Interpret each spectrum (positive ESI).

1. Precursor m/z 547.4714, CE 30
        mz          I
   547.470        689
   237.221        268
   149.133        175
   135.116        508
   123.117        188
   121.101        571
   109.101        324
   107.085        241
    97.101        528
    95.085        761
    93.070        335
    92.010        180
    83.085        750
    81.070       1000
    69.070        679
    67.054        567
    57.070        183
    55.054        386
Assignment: Ion formula C35H63O4+; adduct and structure open. Class: Glycerolipids. Retention time: 24.1 min.
Fragment ions: 55.054: C4H7+; 57.070: C4H9+; 67.054: C5H7+; 69.070: C5H9+; 81.070: C6H9+; 83.085: C6H11+; 93.070: C7H9+; 95.085: C7H11+; 97.101: C7H13+; 107.085: C8H11+; 109.101: C8H13+; 121.101: C9H13+; 123.117: C9H15+; 135.116: C10H15+; 237.221: C16H29O+; 547.470: C35H63O4+ (precursor)

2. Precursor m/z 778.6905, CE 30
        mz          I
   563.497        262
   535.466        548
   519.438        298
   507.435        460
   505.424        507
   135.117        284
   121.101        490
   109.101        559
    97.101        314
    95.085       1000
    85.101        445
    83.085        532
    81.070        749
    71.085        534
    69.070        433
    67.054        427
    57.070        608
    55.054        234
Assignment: Lipid: TG 45:2 (C48H88O6, [M+NH4]+). Retention time: 24.1 min.
Fragment ions: 55.054: C4H7+; 57.070: C4H9+; 67.054: C5H7+; 69.070: C5H9+; 71.085: C5H11+; 81.070: C6H9+; 83.085: C6H11+; 85.101: C6H13+; 95.085: C7H11+; 97.101: C7H13+; 109.101: C8H13+; 121.101: C9H13+; 135.117: C10H15+; 505.424: C32H57O4+

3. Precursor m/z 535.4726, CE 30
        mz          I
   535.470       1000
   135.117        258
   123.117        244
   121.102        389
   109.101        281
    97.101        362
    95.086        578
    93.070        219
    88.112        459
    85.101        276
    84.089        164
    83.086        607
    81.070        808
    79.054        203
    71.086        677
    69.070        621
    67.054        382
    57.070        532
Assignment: Ion formula C34H63O4+; adduct and structure open. Class: Glycerolipids. Retention time: 24.1 min.
Fragment ions: 57.070: C4H9+; 67.054: C5H7+; 69.070: C5H9+; 71.086: C5H11+; 79.054: C6H7+; 81.070: C6H9+; 83.086: C6H11+; 85.101: C6H13+; 93.070: C7H9+; 95.086: C7H11+; 97.101: C7H13+; 109.101: C8H13+; 121.102: C9H13+; 123.117: C9H15+; 135.117: C10H15+; 535.470: C34H63O4+ (precursor)

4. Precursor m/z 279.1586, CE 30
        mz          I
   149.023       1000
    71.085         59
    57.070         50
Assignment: Ion formula C16H23O4+; adduct and structure open. Retention time: 24.1 min.
Fragment ions: 57.070: C4H9+; 71.085: C5H11+; 149.023: C8H5O3+

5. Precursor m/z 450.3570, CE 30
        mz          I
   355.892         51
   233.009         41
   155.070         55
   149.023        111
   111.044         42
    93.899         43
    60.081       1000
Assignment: Ion formula probably C27H48NO4+. Retention time: 24.1 min.
Fragment ions: 60.081: C3H10N+; 111.044: C6H7O2+; 149.023: C8H5O3+; 155.070: C8H11O3+

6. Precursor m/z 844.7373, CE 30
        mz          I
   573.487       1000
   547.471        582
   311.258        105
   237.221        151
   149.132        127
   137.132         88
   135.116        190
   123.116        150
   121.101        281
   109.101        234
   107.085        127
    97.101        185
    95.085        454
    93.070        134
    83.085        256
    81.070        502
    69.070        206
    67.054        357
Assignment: Level 3: TG 50:4 | C53H94O6 | [M+NH4]+. Sum composition; the individual chains are not resolved. Retention time: 24.2 min.
Fragment ions: 67.054: C5H7+; 69.070: C5H9+; 81.070: C6H9+; 83.085: C6H11+; 93.070: C7H9+; 95.085: C7H11+; 97.101: C7H13+; 107.085: C8H11+; 109.101: C8H13+; 121.101: C9H13+; 123.116: C9H15+; 135.116: C10H15+; 137.132: C10H17+; 149.132: C11H17+; 237.221: C16H29O+; 311.258: C19H35O3+; 547.471: C35H63O4+; 573.487: C37H65O4+

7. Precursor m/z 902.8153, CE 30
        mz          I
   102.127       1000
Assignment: Ion formula C57H108NO6+; adduct and structure open. Class: Glycerolipids. Retention time: 24.2 min.

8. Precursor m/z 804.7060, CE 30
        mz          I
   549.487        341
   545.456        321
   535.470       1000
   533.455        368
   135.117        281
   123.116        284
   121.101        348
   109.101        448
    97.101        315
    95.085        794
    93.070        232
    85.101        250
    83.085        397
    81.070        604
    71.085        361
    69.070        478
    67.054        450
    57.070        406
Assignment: Lipid: TG 47:3 (C50H90O6, [M+NH4]+). Retention time: 24.2 min.
Fragment ions: 57.070: C4H9+; 67.054: C5H7+; 69.070: C5H9+; 71.085: C5H11+; 81.070: C6H9+; 83.085: C6H11+; 85.101: C6H13+; 93.070: C7H9+; 95.085: C7H11+; 97.101: C7H13+; 109.101: C8H13+; 121.101: C9H13+; 123.116: C9H15+; 135.117: C10H15+; 533.455: C34H61O4+; 535.470: C34H63O4+; 545.456: C35H61O4+; 549.487: C35H65O4+

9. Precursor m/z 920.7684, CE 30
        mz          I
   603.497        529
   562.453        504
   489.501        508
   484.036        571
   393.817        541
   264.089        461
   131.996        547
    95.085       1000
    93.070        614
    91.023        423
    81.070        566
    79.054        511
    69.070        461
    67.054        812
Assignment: Ion formula probably C59H102NO6+. Retention time: 24.1 min.
Fragment ions: 67.054: C5H7+; 69.070: C5H9+; 79.054: C6H7+; 81.070: C6H9+; 93.070: C7H9+; 95.085: C7H11+; 489.501: C34H65O+; 603.497: C38H67O5+

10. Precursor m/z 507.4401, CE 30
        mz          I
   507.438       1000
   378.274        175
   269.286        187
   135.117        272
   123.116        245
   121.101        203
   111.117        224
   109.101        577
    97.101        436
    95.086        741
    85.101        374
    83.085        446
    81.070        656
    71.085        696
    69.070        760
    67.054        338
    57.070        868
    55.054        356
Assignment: Ion formula C32H59O4+; adduct and structure open. May be an in-source fragment. Retention time: 24.2 min.
Fragment ions: 55.054: C4H7+; 57.070: C4H9+; 67.054: C5H7+; 69.070: C5H9+; 71.085: C5H11+; 81.070: C6H9+; 83.085: C6H11+; 85.101: C6H13+; 95.086: C7H11+; 97.101: C7H13+; 109.101: C8H13+; 111.117: C8H15+; 121.101: C9H13+; 123.116: C9H15+; 135.117: C10H15+; 507.438: C32H59O4+ (precursor)

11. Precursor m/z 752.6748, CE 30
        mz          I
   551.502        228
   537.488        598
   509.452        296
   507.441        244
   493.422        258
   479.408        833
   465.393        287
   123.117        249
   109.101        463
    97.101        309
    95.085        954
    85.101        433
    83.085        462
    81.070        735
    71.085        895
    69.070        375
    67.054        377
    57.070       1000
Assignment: Ion formula C46H90NO6+; adduct and structure open. Class: Glycerolipids. Retention time: 24.1 min.
Fragment ions: 57.070: C4H9+; 67.054: C5H7+; 69.070: C5H9+; 71.085: C5H11+; 81.070: C6H9+; 83.085: C6H11+; 85.101: C6H13+; 95.085: C7H11+; 97.101: C7H13+; 109.101: C8H13+; 123.117: C9H15+; 465.393: C29H53O4+; 479.408: C30H55O4+; 493.422: C31H57O4+; 507.441: C32H59O4+; 551.502: C35H67O4+

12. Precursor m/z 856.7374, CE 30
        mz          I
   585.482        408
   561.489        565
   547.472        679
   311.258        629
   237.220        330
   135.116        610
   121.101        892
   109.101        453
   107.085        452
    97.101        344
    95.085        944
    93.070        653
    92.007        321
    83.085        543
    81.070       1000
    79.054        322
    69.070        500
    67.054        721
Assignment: Ion formula probably C54H98NO6+. Retention time: 24.1 min.
Fragment ions: 67.054: C5H7+; 69.070: C5H9+; 79.054: C6H7+; 81.070: C6H9+; 83.085: C6H11+; 93.070: C7H9+; 95.085: C7H11+; 97.101: C7H13+; 107.085: C8H11+; 109.101: C8H13+; 121.101: C9H13+; 135.116: C10H15+; 237.220: C16H29O+; 311.258: C19H35O3+; 547.472: C35H63O4+

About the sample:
Source: Mus musculus
Mass spectrometer: Thermo Q Exactive Orbitrap
Strain: 3T3-L1
Time: 96 h
Genotype: wild type
Material: differentiated adipocytes (cultured cells)
Treatment: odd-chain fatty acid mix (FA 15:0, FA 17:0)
Dose: 100 uM
Title: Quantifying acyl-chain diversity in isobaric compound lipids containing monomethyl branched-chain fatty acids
